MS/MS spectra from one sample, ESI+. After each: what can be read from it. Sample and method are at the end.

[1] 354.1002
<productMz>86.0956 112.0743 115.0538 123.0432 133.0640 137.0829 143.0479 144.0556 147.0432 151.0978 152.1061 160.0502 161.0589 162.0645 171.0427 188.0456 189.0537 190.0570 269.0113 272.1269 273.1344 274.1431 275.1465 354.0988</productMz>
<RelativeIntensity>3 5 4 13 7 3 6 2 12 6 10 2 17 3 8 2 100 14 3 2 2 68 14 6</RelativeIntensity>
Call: Ion C16H20NO6S+, likely [M+H]+ of C16H19NO6S; structure open. Retention time: 3.9 min.
Annotated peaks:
- 112.0743: C6H10NO+
- 115.0538: C9H7+
- 123.0432: C7H7O2+
- 133.0640: C9H9O+
- 143.0479: C10H7O+
- 147.0432: C9H7O2+
- 152.1061: C9H14NO+
- 161.0589: C10H9O2+
- 171.0427: C11H7O2+
- 189.0537: C11H9O3+
- 274.1431: C16H20NO3+
- 354.0988: precursor
Candidates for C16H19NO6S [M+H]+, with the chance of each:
- O=C(C=CC=Cc1ccc(O)c(OS(=O)(=O)O)c1)N1CCCCC1 (in silico), p=8%
- O=C(C=CC=Cc1ccc(OS(=O)(=O)O)c(O)c1)N1CCCCC1 (in silico), p=7%
- not listed, p=85%

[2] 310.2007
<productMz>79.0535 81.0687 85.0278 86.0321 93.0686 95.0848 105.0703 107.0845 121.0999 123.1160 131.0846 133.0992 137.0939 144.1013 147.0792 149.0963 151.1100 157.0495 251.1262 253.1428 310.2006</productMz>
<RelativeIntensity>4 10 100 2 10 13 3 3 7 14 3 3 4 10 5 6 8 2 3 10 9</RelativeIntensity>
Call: Lipid: CAR 10:3 (C17H27NO4, [M+H]+). Retention time: 4.0 min.
Annotated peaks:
- 81.0687: C6H9+
- 85.0278: C4H5O2+
- 93.0686: C7H9+
- 95.0848: C7H11+
- 121.0999: C9H13+
- 123.1160: C9H15+
- 144.1013: C7H14NO2+
- 147.0792: C10H11O+
- 149.0963: C10H13O+
- 151.1100: C10H15O+
- 253.1428: C14H21O4+
- 310.2006: precursor

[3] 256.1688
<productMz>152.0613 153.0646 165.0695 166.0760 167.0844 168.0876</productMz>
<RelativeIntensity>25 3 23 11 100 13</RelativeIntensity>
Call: Composition C17H22NO+; not identified further. Class: Benzene and substituted derivatives. Retention time: 4.1 min.
Annotated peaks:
- 167.0844: C13H11+

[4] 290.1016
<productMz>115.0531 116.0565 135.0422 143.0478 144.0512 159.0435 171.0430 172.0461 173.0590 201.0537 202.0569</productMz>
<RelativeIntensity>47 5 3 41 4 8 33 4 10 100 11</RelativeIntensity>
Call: Composition C15H16NO5+; not identified further. Retention time: 4.2 min.
Annotated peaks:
- 115.0531: C9H7+
- 143.0478: C10H7O+
- 159.0435: C10H7O2+
- 171.0430: C11H7O2+
- 173.0590: C11H9O2+
- 201.0537: C12H9O3+

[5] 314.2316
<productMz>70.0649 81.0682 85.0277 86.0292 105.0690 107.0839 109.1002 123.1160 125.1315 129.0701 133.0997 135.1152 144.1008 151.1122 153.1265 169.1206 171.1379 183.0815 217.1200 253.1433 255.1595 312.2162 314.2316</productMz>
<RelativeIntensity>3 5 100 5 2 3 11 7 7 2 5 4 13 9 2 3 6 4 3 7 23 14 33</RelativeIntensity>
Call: Level 3: CAR 10:1 | C17H31NO4 | [M+H]+. Double-bond position and branching are not determined. Retention time: 4.2 min.
Annotated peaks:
- 81.0682: C6H9+
- 85.0277: C4H5O2+
- 109.1002: C8H13+
- 123.1160: C9H15+
- 125.1315: C9H17+
- 133.0997: C10H13+
- 144.1008: C7H14NO2+
- 171.1379: C10H19O2+
- 314.2316: precursor

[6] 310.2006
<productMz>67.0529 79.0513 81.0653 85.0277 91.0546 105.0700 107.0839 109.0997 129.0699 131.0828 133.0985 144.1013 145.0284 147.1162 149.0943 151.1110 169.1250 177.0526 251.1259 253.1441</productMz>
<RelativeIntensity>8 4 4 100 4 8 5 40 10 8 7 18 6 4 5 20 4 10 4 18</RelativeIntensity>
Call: Fragments are those of a acylcarnitine. Mass fits CAR 10:3, C17H27NO4, as [M+H]+. Retention time: 4.2 min.
Annotated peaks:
- 67.0529: C5H7+
- 85.0277: C4H5O2+
- 91.0546: C7H7+
- 105.0700: C8H9+
- 107.0839: C8H11+
- 109.0997: C8H13+
- 129.0699: C10H9+
- 144.1013: C7H14NO2+
- 145.0284: C9H5O2+
- 147.1162: C11H15+
- 149.0943: C10H13O+
- 151.1110: C10H15O+
- 251.1259: C14H19O4+

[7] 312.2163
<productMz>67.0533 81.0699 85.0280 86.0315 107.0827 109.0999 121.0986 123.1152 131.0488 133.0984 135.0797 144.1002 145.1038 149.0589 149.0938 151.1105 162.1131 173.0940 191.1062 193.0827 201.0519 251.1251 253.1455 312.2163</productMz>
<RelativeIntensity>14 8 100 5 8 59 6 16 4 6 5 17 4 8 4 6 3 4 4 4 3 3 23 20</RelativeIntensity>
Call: Composition C17H30NO4+; not identified further. Class: Fatty Acyls. Retention time: 4.2 min.
Annotated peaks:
- 67.0533: C5H7+
- 81.0699: C6H9+
- 85.0280: C4H5O2+
- 109.0999: C8H13+
- 123.1152: C9H15+
- 135.0797: C9H11O+
- 144.1002: C7H14NO2+
- 149.0589: C9H9O2+
- 149.0938: C10H13O+
- 151.1105: C10H15O+
- 312.2163: precursor

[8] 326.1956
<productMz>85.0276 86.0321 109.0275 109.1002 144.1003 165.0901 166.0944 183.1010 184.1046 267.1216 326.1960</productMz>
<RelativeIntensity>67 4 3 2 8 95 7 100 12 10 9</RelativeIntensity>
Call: Lipid: CAR 10:3;O (C17H27NO5, [M+H]+). Retention time: 4.2 min.
Annotated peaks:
- 85.0276: C4H5O2+
- 144.1003: C7H14NO2+
- 165.0901: C10H13O2+
- 183.1010: C10H15O3+
- 267.1216: C14H19O5+
- 326.1960: precursor

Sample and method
Sample origin: Homo sapiens
Mass spectrometer: maXis
Material: urine
Treatment: flash freeze
Title: Urine Storage Study 5.16.22
Accession: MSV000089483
